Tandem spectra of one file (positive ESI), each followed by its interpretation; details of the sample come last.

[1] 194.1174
58.0656:19[C3H8N+] 71.9522:6 79.0543:2 81.0701:3 105.0697:8[C8H9+ loss of C3H7NO2] 107.0491:10[C7H7O+ loss of C4H9NO] 133.0648:7[C9H9O+ loss of C2H7NO] 133.1012:5[C10H13+ loss of CH3NO2] 135.0440:68[C8H7O2+ loss of C3H9N] 135.1167:3[C10H15+ loss of CHNO2] 149.0595:2 161.0599:4 177.0545:2 194.1175:100[precursor]
-> Ion formula C11H16NO2+; adduct and structure open. Estimated probability 1.00. Eluted at 165 s.
Structure candidates for C11H16NO2 [M]+, most likely first: 0.30 (4-carboxyphenyl)methyl-trimethylazanium, C[N+](C)(C)Cc1ccc(C(=O)O)cc1 | 0.70 none of these

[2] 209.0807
84.9597:23 91.0540:20[C7H7+] 93.0334:30[C6H5O+] 93.0699:18[C7H9+] 106.0411:25[C7H6O+•] 121.0647:63[C8H9O+ loss of C3H4O3] 125.0594:19[C7H9O2+ loss of C4H4O2] 149.0596:84[C9H9O2+ loss of C2H4O2] 163.1115:21 167.0702:22[C9H11O3+ loss of C2H2O] 177.0548:48[C10H9O3+ loss of CH4O] 181.0855:18[C10H13O3+ loss of CO] 191.0698:18[C11H11O3+ loss of H2O] 209.0807:100[precursor]
-> Ion formula C11H13O4+; adduct and structure open. Estimated probability 1.00. Eluted at 168 s.

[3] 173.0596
91.0543:6[C7H7+ loss of C4H2O2] 103.0543:28[C8H7+ loss of C3H2O2] 115.0542:75[C9H7+ loss of C2H2O2] 117.0698:85[C9H9+ loss of C2O2] 130.0409:6 130.9662:5 131.0858:7 145.0648:91[C10H9O+ loss of CO] 145.1013:5 148.9773:9 150.0141:7 155.0603:16 161.0595:5 173.0597:100[precursor]
-> Ion formula C11H9O2+; adduct and structure open. Estimated probability 1.00. Eluted at 168 s.
Structure candidates for C11H8O2 [M+H]+, most likely first: 0.14 Menadione, CC1=CC(=O)c2ccccc2C1=O | 0.05 8-methylnaphthalene-1,2-dione, Cc1cccc2c1C(=O)C(=O)C=C2 | 0.03 6-methylnaphthalene-1,2-dione, Cc1ccc2c(c1)C=CC(=O)C2=O | 0.78 none of these

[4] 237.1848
81.0700:15[C6H9+] 93.0699:12[C7H9+] 96.0445:13 107.0854:18[C8H11+] 109.0648:11[C7H9O+] 135.0804:12[C9H11O+] 149.0961:13[C10H13O+ loss of C5H12O] 151.1118:100[C10H15O+ loss of C5H10O] 159.1166:12[C12H15+ loss of C3H10O2] 173.1329:10[C13H17+ loss of C2H8O2] 191.1428:11[C13H19O+ loss of C2H6O] 214.0146:13 219.1015:14 219.1384:12
-> Ion formula C15H25O2+; adduct and structure open. Estimated probability 1.00. Eluted at 175 s.

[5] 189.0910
105.0699:7[C8H9+ loss of C4H4O2] 128.0617:6[C10H8+•] 129.0698:29[C10H9+ loss of C2H4O2] 133.0647:6[C9H9O+ loss of C3H4O] 133.1010:4[C10H13+ loss of C2O2] 143.0853:8[C11H11+ loss of CH2O2] 147.0440:4[C9H7O2+ loss of C3H6] 147.0804:5[C10H11O+ loss of C2H2O] 157.0648:19[C11H9O+ loss of CH4O] 158.0724:5[C11H10O+•] 161.0597:9[C10H9O2+ loss of C2H4] 161.0959:12[C11H13O+ loss of CO] 174.0675:32[C11H10O2+•] 189.0908:100[precursor]
-> Ion formula C12H13O2+; adduct and structure open. Estimated probability 1.00. Eluted at 178 s.

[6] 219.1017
129.0698:14[C10H9+ loss of C3H6O3] 131.0855:26[C10H11+ loss of C3H4O3] 141.0697:16[C11H9+ loss of C2H6O3] 157.0648:16[C11H9O+ loss of C2H6O2] 158.0726:8 159.0804:28[C11H11O+ loss of C2H4O2] 169.0647:12[C12H9O+ loss of CH6O2] 174.0674:43[C11H10O2+•] 175.0751:11[C11H11O2+ loss of C2H4O] 186.0675:11[C12H10O2+•] 189.0908:100[C12H13O2+ loss of CH2O] 191.1063:8[C12H15O2+ loss of CO] 201.0908:39[C13H13O2+ loss of H2O] 219.1015:94[precursor]
-> Ion formula C13H15O3+; adduct and structure open. Estimated probability 1.00. Eluted at 178 s.

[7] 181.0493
56.9653:8 65.0390:9[C5H5+] 85.0285:7[C4H5O2+ loss of C5H4O2] 93.0334:7[C6H5O+ loss of C3H4O3] 93.0700:8[C7H9+ loss of C2O4] 95.0491:6[C6H7O+ loss of C3H2O3] 97.0649:6[C6H9O+ loss of C3O3] 121.0285:16[C7H5O2+ loss of C2H4O2] 121.1011:25 125.0599:6[C7H9O2+ loss of C2O2] 140.0684:7 142.0260:6[C6H6O4+•] 153.0546:27[C8H9O3+ loss of CO] 181.0496:100[precursor]
-> Ion formula C9H9O4+; adduct and structure open. Estimated probability 1.00. Eluted at 180 s.
Structure candidates for C9H10O5 [M+H-H2O]+, most likely first: 0.20 Syringic acid, COc1cc(C(=O)O)cc(OC)c1O | 0.80 none of these

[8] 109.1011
53.0391:7[C4H5+ loss of C4H8] 55.0547:7[C4H7+ loss of C4H6] 67.0546:100[C5H7+ loss of C3H6] 69.0703:3 79.0544:13[C6H7+ loss of C2H6] 81.0337:12 81.0700:37[C6H9+ loss of C2H4] 87.0042:13 91.0543:5 94.0414:5 107.0491:3 107.0855:3 109.1012:90[precursor]
-> Ion formula C8H13+; adduct and structure open. Estimated probability 1.00. Eluted at 180 s.

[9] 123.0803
55.0183:1[C3H3O+ loss of C5H8] 55.0547:2[C4H7+ loss of C4H4O] 67.0545:16[C5H7+ loss of C3H4O] 79.0180:2[C5H3O+ loss of C3H8] 79.0544:7[C6H7+ loss of C2H4O] 81.0336:1[C5H5O+ loss of C3H6] 81.0700:11[C6H9+ loss of C2H2O] 93.0699:5[C7H9+ loss of CH2O] 95.0491:6[C6H7O+ loss of C2H4] 95.0855:25[C7H11+ loss of CO] 100.0241:1 105.0335:1 105.0698:4[C8H9+ loss of H2O] 123.0803:100[precursor]
-> Ion formula C8H11O+; adduct and structure open. Estimated probability 1.00. Eluted at 181 s.

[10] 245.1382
55.0547:26[C4H7+] 57.0339:14[C3H5O+] 67.0546:13[C5H7+] 79.0543:8[C6H7+] 81.0700:10[C6H9+] 83.0856:30[C6H11+] 97.1012:89[C7H13+] 107.0855:28[C8H11+] 125.0960:100[C8H13O+] 135.0801:13[C9H11O+] 153.0909:9[C9H13O2+ loss of C3H8O3] 171.1016:17[C9H15O3+ loss of C3H6O2] 189.1120:92[C9H17O4+ loss of C3H4O] 245.1373:49[precursor]
-> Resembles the [M+H]+ spectrum of Diethyl 2-methyl-3-oxosuccinate (CCOC(=O)C(=O)C(C)C(=O)OCC, m/z 203.0914); the precursor differs by +C3H6. Formula C12H20O5, [M+H]+. Treat the relationship as a lead only. Eluted at 182 s.

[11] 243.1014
91.0542:68[C7H7+] 105.0335:100[C7H5O+] 106.0368:3 137.0596:23[C8H9O2+] 151.0391:13[C8H7O3+ loss of C7H8] 225.0902:3 243.1016:25[precursor]
-> Ion formula C15H15O3+; adduct and structure open. Estimated probability 1.00. Eluted at 184 s.

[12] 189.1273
105.0701:4[C8H9+ loss of C5H8O] 119.0853:6[C9H11+ loss of C4H6O] 129.0697:3[C10H9+ loss of C3H8O] 133.1009:7[C10H13+ loss of C3H4O] 143.0854:2[C11H11+ loss of C2H6O] 147.0806:4[C10H11O+ loss of C3H6] 147.1169:5[C11H15+ loss of C2H2O] 159.0807:4[C11H11O+ loss of C2H6] 161.0960:6[C11H13O+ loss of C2H4] 161.1323:7[C12H17+ loss of CO] 171.1167:5[C13H15+ loss of H2O] 174.0676:2 174.1039:37[C12H14O+•] 189.1272:100[precursor]
-> Ion formula C13H17O+; adduct and structure open. Estimated probability 0.99. Eluted at 184 s.

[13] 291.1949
79.0545:13[C6H7+] 107.0853:11[C8H11+] 109.0647:16[C7H9O+] 117.0701:11[C9H9+] 135.0800:31[C9H11O+] 139.0388:31[C7H7O3+] 147.0441:12[C9H7O2+] 161.0965:12[C11H13O+] 227.0592:13 227.1436:17[C16H19O+ loss of C2H8O2] 245.1533:30[C16H21O2+ loss of C2H6O] 273.1092:14 273.1843:31[C18H25O2+ loss of H2O] 291.1943:100[precursor]
-> Ion formula C18H27O3+; adduct and structure open. Estimated probability 0.99. Eluted at 187 s.

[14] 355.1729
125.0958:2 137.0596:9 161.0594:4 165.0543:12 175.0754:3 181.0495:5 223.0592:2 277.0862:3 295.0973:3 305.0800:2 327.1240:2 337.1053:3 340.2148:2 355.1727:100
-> Unknown. Eluted at 188 s.

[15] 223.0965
83.0128:4[C4H3O2+] 119.0493:10[C8H7O+] 121.0648:4[C8H9O+] 149.0603:4[C9H9O2+ loss of C3H6O2] 151.0754:30[C9H11O2+ loss of C3H4O2] 162.0677:4[C10H10O2+•] 163.0392:4[C9H7O3+ loss of C3H8O] 175.0750:12[C11H11O2+ loss of CH4O2] 177.0914:4[C11H13O2+ loss of CH2O2] 179.0706:10[C10H11O3+ loss of C2H4O] 180.0782:6[C10H12O3+•] 193.0859:9[C11H13O3+ loss of CH2O] 205.0861:9[C12H13O3+ loss of H2O] 223.0965:100[precursor]
-> Likely formula C12H14O4 ([M+H]+, ion C12H15O4+). Estimated probability 0.75. Eluted at 190 s.

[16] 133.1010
55.0547:3 67.0546:4 79.0545:4[C6H7+ loss of C4H6] 91.0543:41[C7H7+ loss of C3H6] 105.0699:100[C8H9+ loss of C2H4] 106.0734:5 131.0856:4 133.1012:87[precursor]
-> Ion formula C10H13+; adduct and structure open. Estimated probability 1.00. Eluted at 192 s.

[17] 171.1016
55.0183:10[C3H3O+] 55.0548:100[C4H7+] 67.0547:15[C5H7+] 69.0337:9[C4H5O+] 69.0702:18[C5H9+] 72.0448:24 79.0544:23[C6H7+ loss of C3H8O3] 81.0701:23[C6H9+ loss of C3H6O3] 83.0857:65[C6H11+ loss of C3H4O3] 89.0710:34 97.1012:98[C7H13+ loss of C2H2O3] 107.0855:25[C8H11+ loss of CH2O2 + H2O] 125.0961:22[C8H13O+ loss of CH2O2] 148.9773:16
-> Ion formula C9H15O3+; adduct and structure open. Likely class: Lactones. Estimated probability 1.00. Eluted at 195 s.

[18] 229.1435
55.0547:5[C4H7+] 57.0339:15[C3H5O+] 59.0496:4[C3H7O+] 67.0546:69[C5H7+] 81.0700:8[C6H9+] 83.0857:5[C6H11+] 91.0542:6[C7H7+] 95.0858:7[C7H11+] 109.1012:100[C8H13+] 119.0854:10[C9H11+] 137.0963:4[C9H13O+ loss of C3H8O3] 155.1068:8[C9H15O2+ loss of C3H6O2] 173.1174:26[C9H17O3+ loss of C3H4O] 229.1418:29[precursor]
-> Likely formula C12H20O4 ([M+H]+, ion C12H21O4+). Estimated probability 0.96. Eluted at 199 s.

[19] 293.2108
67.0546:28[C5H7+] 69.0702:31[C5H9+] 79.0544:18[C6H7+] 81.0337:19[C5H5O+] 81.0701:34[C6H9+] 85.0649:38[C5H9O+] 91.0543:19[C7H7+] 93.0699:23[C7H9+] 95.0855:21[C7H11+] 105.0699:22[C8H9+] 107.0856:17[C8H11+] 133.1011:20[C10H13+] 275.2003:29[C18H27O2+ loss of H2O] 293.2104:100[precursor]
-> Ion formula C18H29O3+; adduct and structure open. Likely class: Fatty Acyls. Estimated probability 1.00. Eluted at 199 s.

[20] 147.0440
91.0543:42[C7H7+ loss of C2O2] 105.0700:8 119.0492:100[C8H7O+ loss of CO] 119.0856:9 120.0524:5 123.9644:3 124.0149:3 130.0292:3 147.0441:72[precursor]
-> Ion formula C9H7O2+; adduct and structure open. Estimated probability 1.00. Eluted at 199 s.

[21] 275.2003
79.0544:9[C6H7+] 81.0701:12[C6H9+] 91.0542:18[C7H7+] 95.0855:9[C7H11+] 105.0700:22[C8H9+] 107.0857:12[C8H11+] 119.0855:21[C9H11+] 131.0857:14[C10H11+] 133.1012:35[C10H13+] 145.1011:18[C11H13+] 147.1168:34[C11H15+] 159.1173:9[C12H15+] 257.1903:11[C18H25O+ loss of H2O] 275.2002:100[precursor]
-> Ion formula C18H27O2+; adduct and structure open. Likely class: Fatty Acyls. Estimated probability 1.00. Eluted at 200 s.

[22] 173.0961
55.0184:6[C3H3O+] 67.0546:4[C5H7+] 79.0544:3[C6H7+ loss of C6H6O] 91.0542:9[C7H7+ loss of C5H6O] 95.0491:3[C6H7O+ loss of C6H6] 107.0491:10[C7H7O+ loss of C5H6] 117.0698:12[C9H9+ loss of C3H4O] 129.0698:7[C10H9+ loss of C2H4O] 131.0491:8[C9H7O+ loss of C3H6] 131.0856:7[C10H11+ loss of C2H2O] 145.0648:24[C10H9O+ loss of C2H4] 145.1012:17[C11H13+ loss of CO] 155.0855:14[C12H11+ loss of H2O] 173.0961:100[precursor]
-> Ion formula C12H13O+; adduct and structure open. Estimated probability 1.00. Eluted at 201 s.

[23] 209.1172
55.0183:58[C3H3O+] 91.0542:31[C7H7+] 93.0700:37[C7H9+] 121.0648:65[C8H9O+ loss of C4H8O2] 125.0597:36[C7H9O2+ loss of C5H8O] 131.0854:32[C10H11+ loss of C2H6O3] 145.1013:46[C11H13+ loss of CH2O2 + H2O] 149.0597:100[C9H9O2+ loss of C3H8O] 149.0961:80[C10H13O+ loss of C2H4O2] 163.1115:61[C11H15O+ loss of CH2O2] 173.0958:38[C12H13O+ loss of 2 H2O] 177.0546:75 191.1066:77[C12H15O2+ loss of H2O] 209.1163:91[precursor]
-> Ion formula C12H17O3+; adduct and structure open. Estimated probability 1.00. Eluted at 201 s.

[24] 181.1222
67.0545:10[C5H7+] 79.0544:19[C6H7+] 81.0700:26[C6H9+] 93.0699:43[C7H9+ loss of C4H8O2] 107.0855:20[C8H11+ loss of C3H6O2] 119.0854:10[C9H11+ loss of C2H6O2] 121.0648:20[C8H9O+ loss of C3H8O] 121.1012:100[C9H13+ loss of C2H4O2] 135.1169:28[C10H15+ loss of CH2O2] 137.0597:11[C8H9O2+ loss of C3H8] 145.1011:18[C11H13+ loss of 2 H2O] 149.0593:10 163.1118:35[C11H15O+ loss of H2O] 181.1221:25[precursor]
-> Likely formula C11H16O2 ([M+H]+, ion C11H17O2+). Estimated probability 0.81. Eluted at 202 s.

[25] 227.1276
81.0700:22[C6H9+] 93.0698:21[C7H9+] 95.0855:18[C7H11+] 107.0852:18[C8H11+] 121.1011:49[C9H13+] 135.1167:31[C10H15+ loss of C2H4O4] 163.1111:27[C11H15O+ loss of CH2O2 + H2O] 167.0343:24 167.0702:17[C9H11O3+ loss of C3H8O] 178.0992:31[C11H14O2+•] 181.0861:100[C10H13O3+ loss of C2H6O] 194.0939:18[C11H14O3+•] 209.1172:24[C12H17O3+ loss of H2O] 227.1267:28[precursor]
-> Likely formula C12H18O4 ([M+H]+, ion C12H19O4+). Estimated probability 0.82. Eluted at 203 s.

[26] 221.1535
67.0547:27[C5H7+] 81.0700:28[C6H9+] 85.0649:38[C5H9O+] 93.0697:42[C7H9+] 105.0698:41[C8H9+] 119.0856:61[C9H11+] 133.1008:32[C10H13+ loss of C4H8O2] 161.1323:96[C12H17+ loss of C2H4O2] 175.1120:47[C12H15O+ loss of C2H6O] 175.1479:45[C13H19+ loss of CH2O2] 177.0911:45[C11H13O2+ loss of C3H8] 185.1327:44[C14H17+ loss of 2 H2O] 203.1436:34[C14H19O+ loss of H2O] 221.1539:100[precursor]
-> Ion formula C14H21O2+; adduct and structure open. Estimated probability 1.00. Eluted at 205 s.

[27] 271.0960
119.0494:14[C8H7O+] 149.0233:13[C8H5O3+] 153.0699:21[C12H9+] 155.0854:20[C12H11+] 165.0700:74[C13H9+] 181.0654:13[C13H9O+ loss of C3H6O3] 183.0804:48[C13H11O+ loss of C3H4O3] 193.0650:21[C14H9O+ loss of C2H6O3] 211.0758:72[C14H11O2+ loss of C2H4O2] 221.0591:14[C15H9O2+ loss of CH6O2] 225.1637:20 229.0749:31 239.0699:13[C15H11O3+ loss of CH4O] 271.0962:100[precursor]
-> Ion formula C16H15O4+; adduct and structure open. Estimated probability 0.98. Eluted at 206 s.

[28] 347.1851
95.0854:5[C7H11+] 107.0855:6[C8H11+] 119.0492:6[C8H7O+] 137.0954:5[C9H13O+] 203.1064:7[C13H15O2+] 225.1274:7[C16H17O+] 227.1436:8[C16H19O+] 255.1744:8[C18H23O+ loss of C2H4O4] 283.1690:24[C19H23O2+ loss of CH2O2 + H2O] 288.1703:16 289.1774:5 301.1799:16[C19H25O3+ loss of CH2O2] 329.1744:18[C20H25O4+ loss of H2O] 347.1840:100[precursor]
-> Ion formula C20H27O5+; adduct and structure open. Estimated probability 0.99. Eluted at 207 s.

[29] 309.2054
67.0547:13[C5H7+] 79.0545:14[C6H7+] 81.0700:25[C6H9+] 93.0700:19[C7H9+] 95.0853:15[C7H11+] 99.0804:24[C6H11O+] 107.0857:14[C8H11+] 123.0808:11[C8H11O+] 147.0441:100[C9H7O2+] 245.0467:32 273.1841:16[C18H25O2+ loss of 2 H2O] 277.0862:12 291.1948:24[C18H27O3+ loss of H2O] 309.2060:33[precursor]
-> Ion formula C18H29O4+; adduct and structure open. Estimated probability 1.00. Eluted at 208 s.

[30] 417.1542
107.0491:4[C7H7O+] 131.0481:4 145.0650:4[C10H9O+] 167.0703:93[C9H11O3+] 173.0593:16[C11H9O2+] 181.0495:100[C9H9O4+] 187.0748:5[C12H11O2+] 191.0699:41[C11H11O3+] 205.0858:4 207.1013:15[C12H15O3+] 233.0808:11[C13H13O4+] 235.0960:5[C13H15O4+] 387.1477:11 417.1565:25[precursor]
-> Ion formula C22H25O8+; adduct and structure open. Likely class: Furanoid lignans. Estimated probability 1.00. Eluted at 208 s.

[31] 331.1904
107.0853:10[C8H11+] 145.0645:13[C10H9O+] 147.0802:14[C10H11O+] 149.0958:8[C10H13O+] 163.0751:9[C10H11O2+] 173.0955:9[C12H13O+] 197.1319:11[C15H17+] 239.1791:15[C18H23+ loss of C2H4O4] 257.1885:11 267.1739:32[C19H23O+ loss of CH2O2 + H2O] 285.1846:36[C19H25O2+ loss of CH2O2] 301.1770:10 313.1784:10 331.1892:100[precursor]
-> Ion formula C20H27O4+; adduct and structure open. Estimated probability 1.00. Eluted at 209 s.

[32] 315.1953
81.0701:11[C6H9+] 95.0852:11[C7H11+] 107.0857:9[C8H11+] 137.0596:9[C8H9O2+] 149.0958:21[C10H13O+] 153.0182:58 171.0805:20[C12H11O+] 195.1165:10[C15H15+] 213.1261:10 227.1426:41[C16H19O+ loss of C4H8O2] 269.1585:14 269.1891:69[C19H25O+ loss of CH2O2] 283.0958:9 315.1948:100[precursor]
-> Ion formula C20H27O3+; adduct and structure open. Likely class: Prenol lipids. Estimated probability 1.00. Eluted at 209 s.
Structure candidates, most likely first: 0.06 CC(C)c1ccc2c(c1)C(=O)CC1C(C)(OC=O)CCCC21C as [M+H]+ | 0.05 CC(C)c1cc2c(cc1O)C13CCCC(C)(COC1=O)C3CC2 as [M+H]+ | 0.04 C=C1C(=O)C23CCC4C(C)(C(=O)O)CCCC4(C)C2C(O)CC1C3 as [M+H-H2O]+ | 0.04 CC(C)c1ccc2c(c1)C(=O)CC1C(C)(C)CCCC21C(=O)O as [M+H]+ | 0.03 9-Hydroxy-15-oxokaur-16-en-19-oic acid, C=C1C(=O)C23CCC4C(C)(C(=O)O)CCCC4(C)C2(O)CCC1C3 as [M+H-H2O]+ | 0.78 none of these

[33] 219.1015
129.0698:16[C10H9+ loss of C3H6O3] 131.0855:28[C10H11+ loss of C3H4O3] 141.0699:13[C11H9+ loss of C2H6O3] 157.0648:16[C11H9O+ loss of C2H6O2] 159.0805:28[C11H11O+ loss of C2H4O2] 159.1168:10 169.0647:13[C12H9O+ loss of CH6O2] 173.1327:9 174.0674:46[C11H10O2+•] 175.0752:13[C11H11O2+ loss of C2H4O] 186.0672:10 189.0909:100[C12H13O2+ loss of CH2O] 201.0909:38[C13H13O2+ loss of H2O] 219.1017:88[precursor]
-> Ion formula C13H15O3+; adduct and structure open. Estimated probability 1.00. Eluted at 211 s.

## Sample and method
Source given for the study: C57BL/6N
Mass spectrometer: Q Exactive
Preparation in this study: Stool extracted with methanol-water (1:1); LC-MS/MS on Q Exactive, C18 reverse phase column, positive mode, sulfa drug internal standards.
Extract: methanol-water (1:1)
Method: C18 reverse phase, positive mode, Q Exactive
Material: rodent bedding
Latitude and longitude as deposited: 42.06 N, 87.67 W
Time: surgery
Title: ONR Primary - Stool
